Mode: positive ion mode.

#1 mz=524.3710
TOP (above 60% of base peak) | 524.3703 [precursor]
HIGH (25-60%) | 184.0732 [C5H15NO4P+]
MID (5-25%) | 104.1073 [C5H14NO+]; 506.3615 [C26H53NO6P+ (H2O lost)]
LOW (below 5%) | 86.0971 [C5H12N+]; 124.9993 [C2H6O4P+]; 341.3051 [C21H41O3+]; 522.7037
-> Fragments are those of a lysophosphatidylcholine. Mass fits LPC 18:0, C26H54NO7P, as [M+H]+. It comes off at 2.3 min.

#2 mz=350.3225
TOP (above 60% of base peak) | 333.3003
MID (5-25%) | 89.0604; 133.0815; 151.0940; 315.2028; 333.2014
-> Not annotated. It comes off at 2.4 min.

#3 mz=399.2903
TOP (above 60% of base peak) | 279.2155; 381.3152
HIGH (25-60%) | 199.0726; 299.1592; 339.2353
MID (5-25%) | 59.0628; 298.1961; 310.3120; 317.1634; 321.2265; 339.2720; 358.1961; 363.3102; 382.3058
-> Unknown. It comes off at 2.2 min.

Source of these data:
Species: Mus musculus
Genotype: RAGE knockout
Method: QTOF positive mode
Material: macrophages
Dataset: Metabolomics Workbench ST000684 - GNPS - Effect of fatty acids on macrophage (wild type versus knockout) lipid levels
